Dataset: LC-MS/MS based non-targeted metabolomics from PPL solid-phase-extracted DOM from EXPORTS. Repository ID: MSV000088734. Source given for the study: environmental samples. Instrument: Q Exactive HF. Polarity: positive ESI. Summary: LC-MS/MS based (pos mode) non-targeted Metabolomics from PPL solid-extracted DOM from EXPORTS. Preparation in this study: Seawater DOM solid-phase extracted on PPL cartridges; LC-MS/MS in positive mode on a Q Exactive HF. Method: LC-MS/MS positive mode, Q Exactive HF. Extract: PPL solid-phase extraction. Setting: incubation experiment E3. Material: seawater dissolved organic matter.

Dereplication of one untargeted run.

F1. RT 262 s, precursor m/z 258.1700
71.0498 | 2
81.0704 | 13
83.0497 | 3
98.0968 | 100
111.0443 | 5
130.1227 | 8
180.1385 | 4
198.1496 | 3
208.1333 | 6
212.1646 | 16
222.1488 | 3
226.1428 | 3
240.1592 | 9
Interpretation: Likely formula C13H23NO4 ([M+H]+, ion C13H24NO4+).
Chance of each structure for C13H23NO4 [M+H]+: 6-[[(1S,2S)-2-methoxycyclohexyl]amino]-6-oxohexanoic acid, COC1CCCCC1NC(=O)CCCCC(=O)O, p=0.39; COC1CC(NC(=O)CCCCC(=O)O)C1(C)C, p=0.07; something else, p=0.54
Assigned peaks: 240.1592 = C13H22NO3+ (loss of H2O); 212.1646 = C12H22NO2+ (loss of CH2O2); 208.1333 = C12H18NO2+ (loss of CH6O2); 130.1227 = C7H16NO+; 111.0443 = C6H7O2+; 98.0968 = C6H12N+; 81.0704 = C6H9+

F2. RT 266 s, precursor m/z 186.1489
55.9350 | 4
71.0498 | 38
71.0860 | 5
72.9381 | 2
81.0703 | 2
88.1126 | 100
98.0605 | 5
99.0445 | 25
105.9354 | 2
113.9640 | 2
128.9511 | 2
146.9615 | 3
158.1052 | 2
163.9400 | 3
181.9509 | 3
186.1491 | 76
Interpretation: Likely formula C10H19NO2 ([M+H]+, ion C10H20NO2+).
Chance of each structure for C10H19NO2 [M+H]+: N-(2-methylbutyl)-4-oxopentanamide, CCC(C)CNC(=O)CCC(C)=O, p=0.24; 4-oxo-N-pentylpentanamide, CCCCCNC(=O)CCC(C)=O, p=0.05; something else, p=0.71
Assigned peaks: 186.1491 = C10H20NO2+ precursor; 99.0445 = C5H7O2+ (loss of C5H13N); 98.0605 = C5H8NO+ (loss of C5H12O); 88.1126 = C5H14N+ (loss of C5H6O2); 71.0860 = C5H11+; 71.0498 = C4H7O+

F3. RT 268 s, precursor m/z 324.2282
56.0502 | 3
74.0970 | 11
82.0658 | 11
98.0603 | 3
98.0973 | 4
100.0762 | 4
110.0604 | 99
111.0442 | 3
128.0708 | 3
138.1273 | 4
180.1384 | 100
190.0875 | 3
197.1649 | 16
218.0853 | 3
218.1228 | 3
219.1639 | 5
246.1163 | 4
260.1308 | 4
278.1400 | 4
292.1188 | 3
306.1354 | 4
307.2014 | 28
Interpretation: Ion formula C17H30N3O3+; adduct and structure open.
Assigned peaks: 197.1649 = C11H21N2O+; 180.1384 = C11H18NO+; 138.1273 = C9H16N+; 110.0604 = C6H8NO+; 82.0658 = C5H8N+; 74.0970 = C4H12N+

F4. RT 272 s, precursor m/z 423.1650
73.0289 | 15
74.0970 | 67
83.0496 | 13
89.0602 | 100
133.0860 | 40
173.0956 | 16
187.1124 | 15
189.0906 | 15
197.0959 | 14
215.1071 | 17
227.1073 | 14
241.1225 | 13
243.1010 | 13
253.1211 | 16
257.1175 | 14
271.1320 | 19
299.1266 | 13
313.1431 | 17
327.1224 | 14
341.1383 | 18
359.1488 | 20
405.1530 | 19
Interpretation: Likely formula C21H26O9 ([M+H]+, ion C21H27O9+).
Chance of each structure for C21H26O9 [M+H]+: COC1C(=O)OC2OC34C(=O)OC5CC(C(C)(C)C)C21C53CC1OC(=O)C(C)C14O, p=0.09; CC1=CC(=O)C(O)C2(C)C1CC1OC(=O)C(OC=O)C3C(C)C(O)C4(O)OCC13C42, p=0.08; COC(=O)C12OCC34C(CC5C(C)=CC(=O)CC5(C)C3C(O)C1O)OC(=O)C(O)C24 (in silico), p=0.05; something else, p=0.78
Assigned peaks: 257.1175 = C16H17O3+; 241.1225 = C16H17O2+; 227.1073 = C15H15O2+; 215.1071 = C14H15O2+; 197.0959 = C14H13O+; 189.0906 = C12H13O2+; 187.1124 = C13H15O+; 133.0860 = C6H13O3+; 89.0602 = C4H9O2+; 83.0496 = C5H7O+; 73.0289 = C3H5O2+

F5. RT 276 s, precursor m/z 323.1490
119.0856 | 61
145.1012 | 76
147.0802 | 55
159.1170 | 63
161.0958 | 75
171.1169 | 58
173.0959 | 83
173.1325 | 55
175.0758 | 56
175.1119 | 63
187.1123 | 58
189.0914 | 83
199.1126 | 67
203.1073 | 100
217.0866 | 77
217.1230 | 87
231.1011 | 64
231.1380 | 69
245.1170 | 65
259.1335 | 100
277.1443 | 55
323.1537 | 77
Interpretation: Likely formula C17H22O6 ([M+H]+, ion C17H23O6+).
Assigned peaks: 323.1537 = C17H23O6+ precursor; 277.1443 = C16H21O4+ (loss of CH2O2); 259.1335 = C16H19O3+ (loss of CH2O2 + H2O); 245.1170 = C15H17O3+ (loss of C2H6O3); 231.1380 = C15H19O2+ (loss of C2H4O4); 217.1230 = C14H17O2+; 217.0866 = C13H13O3+; 203.1073 = C13H15O2+; 199.1126 = C14H15O+; 189.0914 = C12H13O2+; 187.1123 = C13H15O+; 175.1119 = C12H15O+; 175.0758 = C11H11O2+; 173.1325 = C13H17+; 173.0959 = C12H13O+; 171.1169 = C13H15+; 161.0958 = C11H13O+; 159.1170 = C12H15+; 147.0802 = C10H11O+; 145.1012 = C11H13+; 119.0856 = C9H11+

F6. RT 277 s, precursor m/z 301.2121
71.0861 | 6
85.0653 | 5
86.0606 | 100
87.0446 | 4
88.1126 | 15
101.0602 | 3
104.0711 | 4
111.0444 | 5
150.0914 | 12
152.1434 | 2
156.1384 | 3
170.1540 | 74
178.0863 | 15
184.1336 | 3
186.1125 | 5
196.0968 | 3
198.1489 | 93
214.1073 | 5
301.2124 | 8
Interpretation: Ion formula C15H29N2O4+; adduct and structure open.
Assigned peaks: 301.2124 = C15H29N2O4+ precursor; 214.1073 = C10H16NO4+ (loss of C5H13N); 198.1489 = C11H20NO2+; 186.1125 = C9H16NO3+; 170.1540 = C10H20NO+; 150.0914 = C9H12NO+; 111.0444 = C6H7O2+; 104.0711 = C4H10NO2+; 88.1126 = C5H14N+; 87.0446 = C4H7O2+; 86.0606 = C4H8NO+; 85.0653 = C5H9O+; 71.0861 = C5H11+

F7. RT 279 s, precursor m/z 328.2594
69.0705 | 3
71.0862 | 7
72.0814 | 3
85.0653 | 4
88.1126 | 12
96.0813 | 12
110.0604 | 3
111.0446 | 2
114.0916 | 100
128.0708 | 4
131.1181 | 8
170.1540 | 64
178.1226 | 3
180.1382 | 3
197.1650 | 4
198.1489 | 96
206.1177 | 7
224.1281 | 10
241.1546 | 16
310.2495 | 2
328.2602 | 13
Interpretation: Ion formula C17H34N3O3+; adduct and structure open.
Assigned peaks: 328.2602 = C17H34N3O3+ precursor; 241.1546 = C12H21N2O3+ (loss of C5H13N); 198.1489 = C11H20NO2+; 170.1540 = C10H20NO+; 131.1181 = C6H15N2O+; 128.0708 = C6H10NO2+; 114.0916 = C6H12NO+; 96.0813 = C6H10N+; 88.1126 = C5H14N+; 85.0653 = C5H9O+; 71.0862 = C5H11+

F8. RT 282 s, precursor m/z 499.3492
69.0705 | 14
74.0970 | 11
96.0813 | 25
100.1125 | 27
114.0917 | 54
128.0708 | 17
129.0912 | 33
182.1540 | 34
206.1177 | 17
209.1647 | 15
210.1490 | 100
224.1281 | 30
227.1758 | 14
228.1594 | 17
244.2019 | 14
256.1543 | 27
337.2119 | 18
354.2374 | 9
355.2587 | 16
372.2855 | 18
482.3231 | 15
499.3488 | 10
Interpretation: Likely formula C25H46N4O6 ([M+H]+, ion C25H47N4O6+).
Assigned peaks: 499.3488 = C25H47N4O6+ precursor; 482.3231 = C25H44N3O6+ (loss of NH3); 256.1543 = C13H22NO4+; 244.2019 = C12H26N3O2+; 228.1594 = C12H22NO3+; 227.1758 = C12H23N2O2+; 224.1281 = C12H18NO3+; 210.1490 = C12H20NO2+; 209.1647 = C12H21N2O+; 206.1177 = C12H16NO2+; 182.1540 = C11H20NO+; 129.0912 = C7H13O2+; 128.0708 = C6H10NO2+; 114.0917 = C6H12NO+; 100.1125 = C6H14N+; 96.0813 = C6H10N+; 74.0970 = C4H12N+; 69.0705 = C5H9+
